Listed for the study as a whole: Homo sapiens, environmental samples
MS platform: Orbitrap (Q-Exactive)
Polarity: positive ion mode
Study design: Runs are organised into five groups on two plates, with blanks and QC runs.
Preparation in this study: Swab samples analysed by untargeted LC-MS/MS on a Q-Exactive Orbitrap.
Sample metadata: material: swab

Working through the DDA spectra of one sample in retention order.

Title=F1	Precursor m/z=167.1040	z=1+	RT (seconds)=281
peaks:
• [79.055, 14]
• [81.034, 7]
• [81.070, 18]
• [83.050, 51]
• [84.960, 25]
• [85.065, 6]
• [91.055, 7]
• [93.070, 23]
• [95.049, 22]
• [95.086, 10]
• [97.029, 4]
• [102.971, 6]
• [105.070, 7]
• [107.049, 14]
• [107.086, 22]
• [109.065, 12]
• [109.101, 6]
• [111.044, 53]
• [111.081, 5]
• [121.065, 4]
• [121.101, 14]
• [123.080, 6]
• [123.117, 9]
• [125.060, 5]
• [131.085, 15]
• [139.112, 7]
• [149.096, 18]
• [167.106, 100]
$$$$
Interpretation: Composition C10H15O2+; not identified further. Confidence 0.92.
Assigned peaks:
167.106 C10H15O2+ precursor
139.112 C9H15O+ (CO lost)
131.085 C10H11+ (2 H2O lost)
125.060 C7H9O2+ (C3H6 lost)
123.117 C9H15+ (CO2 lost)
121.065 C8H9O+ (C2H6O lost)
111.081 C7H11O+ (C3H4O lost)
111.044 C6H7O2+ (C4H8 lost)
109.101 C8H13+ (C2H2O2 lost)
109.065 C7H9O+ (C3H6O lost)
107.086 C8H11+ (C2H4O2 lost)
107.049 C7H7O+ (C3H8O lost)
105.070 C8H9+ (C2H6O2 lost)
97.029 C5H5O2+ (C5H10 lost)
95.086 C7H11+ (C3H4O2 lost)
95.049 C6H7O+ (C4H8O lost)
93.070 C7H9+ (C3H6O2 lost)
91.055 C7H7+ (C3H8O2 lost)
85.065 C5H9O+ (C5H6O lost)
83.050 C5H7O+ (C5H8O lost)
81.070 C6H9+ (C4H6O2 lost)
81.034 C5H5O+ (C5H10O lost)
79.055 C6H7+ (C4H8O2 lost)

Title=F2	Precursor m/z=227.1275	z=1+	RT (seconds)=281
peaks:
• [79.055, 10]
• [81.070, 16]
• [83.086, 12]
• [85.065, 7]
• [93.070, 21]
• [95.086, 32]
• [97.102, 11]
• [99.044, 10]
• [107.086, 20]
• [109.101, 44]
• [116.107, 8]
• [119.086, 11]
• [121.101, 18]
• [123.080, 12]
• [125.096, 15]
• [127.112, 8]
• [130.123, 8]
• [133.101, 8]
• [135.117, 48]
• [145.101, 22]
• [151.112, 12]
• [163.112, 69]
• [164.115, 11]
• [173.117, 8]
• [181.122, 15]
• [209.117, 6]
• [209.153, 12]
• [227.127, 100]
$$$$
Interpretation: Composition C12H19O4+; not identified further. Confidence 1.00.
Assigned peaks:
227.127 C12H19O4+ precursor
209.117 C12H17O3+ (H2O lost)
181.122 C11H17O2+ (CH2O2 lost)
173.117 C9H17O3+ (C3H2O lost)
163.112 C11H15O+ (CH2O2 + H2O lost)
151.112 C10H15O+ (C2H4O3 lost)
145.101 C11H13+ (CH6O4 lost)
135.117 C10H15+ (C2H4O4 lost)
127.112 C8H15O+
119.086 C9H11+
109.101 C8H13+
107.086 C8H11+
99.044 C5H7O2+
97.102 C7H13+
95.086 C7H11+
93.070 C7H9+
85.065 C5H9O+
83.086 C6H11+
81.070 C6H9+
79.055 C6H7+

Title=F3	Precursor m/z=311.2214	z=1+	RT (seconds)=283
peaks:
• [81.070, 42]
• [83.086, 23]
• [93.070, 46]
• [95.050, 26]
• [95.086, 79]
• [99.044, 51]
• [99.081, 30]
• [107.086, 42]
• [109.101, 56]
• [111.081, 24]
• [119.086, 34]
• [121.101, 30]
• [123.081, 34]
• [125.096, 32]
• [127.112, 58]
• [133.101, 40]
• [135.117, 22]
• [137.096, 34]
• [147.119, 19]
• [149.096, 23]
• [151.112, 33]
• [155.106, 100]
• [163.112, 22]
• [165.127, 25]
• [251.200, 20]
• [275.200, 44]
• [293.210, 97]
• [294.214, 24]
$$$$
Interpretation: Composition C18H31O4+; not identified further. Confidence 1.00.
Assigned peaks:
293.210 C18H29O3+ (H2O lost)
275.200 C18H27O2+ (2 H2O lost)
251.200 C16H27O2+ (C2H4O2 lost)
165.127 C11H17O+
163.112 C11H15O+
155.106 C9H15O2+
151.112 C10H15O+
137.096 C9H13O+
135.117 C10H15+
127.112 C8H15O+
119.086 C9H11+
111.081 C7H11O+
109.101 C8H13+
107.086 C8H11+
99.081 C6H11O+
99.044 C5H7O2+
95.086 C7H11+
95.050 C6H7O+
93.070 C7H9+
83.086 C6H11+
81.070 C6H9+

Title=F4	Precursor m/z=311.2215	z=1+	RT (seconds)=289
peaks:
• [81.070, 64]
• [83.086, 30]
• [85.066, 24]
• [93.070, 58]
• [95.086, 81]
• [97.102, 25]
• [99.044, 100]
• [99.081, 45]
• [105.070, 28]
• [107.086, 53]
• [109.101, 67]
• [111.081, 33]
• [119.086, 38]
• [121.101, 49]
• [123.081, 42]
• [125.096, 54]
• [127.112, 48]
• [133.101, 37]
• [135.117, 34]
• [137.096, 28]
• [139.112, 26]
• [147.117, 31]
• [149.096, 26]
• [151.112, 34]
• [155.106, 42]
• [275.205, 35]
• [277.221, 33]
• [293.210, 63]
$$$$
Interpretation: Composition C18H31O4+; not identified further. Confidence 1.00.
Assigned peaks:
293.210 C18H29O3+ (H2O lost)
155.106 C9H15O2+
151.112 C10H15O+
147.117 C11H15+
139.112 C9H15O+
137.096 C9H13O+
135.117 C10H15+
127.112 C8H15O+
119.086 C9H11+
111.081 C7H11O+
109.101 C8H13+
107.086 C8H11+
105.070 C8H9+
99.081 C6H11O+
99.044 C5H7O2+
97.102 C7H13+
95.086 C7H11+
93.070 C7H9+
83.086 C6H11+
81.070 C6H9+
Chance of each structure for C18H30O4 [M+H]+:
10% Sterebin A, CC(=O)C=CC1C(C)(O)C(O)C(O)C2C(C)(C)CCCC21C
90% something else

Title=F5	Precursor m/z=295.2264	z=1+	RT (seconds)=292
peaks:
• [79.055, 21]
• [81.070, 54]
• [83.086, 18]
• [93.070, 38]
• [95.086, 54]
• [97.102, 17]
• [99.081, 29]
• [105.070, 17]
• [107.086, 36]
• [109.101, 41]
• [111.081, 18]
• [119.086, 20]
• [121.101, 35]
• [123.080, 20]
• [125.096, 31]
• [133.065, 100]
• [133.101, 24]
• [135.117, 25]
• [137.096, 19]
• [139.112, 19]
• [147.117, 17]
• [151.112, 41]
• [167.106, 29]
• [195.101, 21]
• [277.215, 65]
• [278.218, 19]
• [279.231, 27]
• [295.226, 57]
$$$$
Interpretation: Composition C18H31O3+; not identified further. Confidence 1.00.
Assigned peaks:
295.226 C18H31O3+ precursor
277.215 C18H29O2+ (H2O lost)
195.101 C11H15O3+
167.106 C10H15O2+
151.112 C10H15O+
147.117 C11H15+
139.112 C9H15O+
137.096 C9H13O+
135.117 C10H15+
133.065 C9H9O+
119.086 C9H11+
111.081 C7H11O+
109.101 C8H13+
107.086 C8H11+
105.070 C8H9+
99.081 C6H11O+
97.102 C7H13+
95.086 C7H11+
93.070 C7H9+
83.086 C6H11+
81.070 C6H9+
79.055 C6H7+
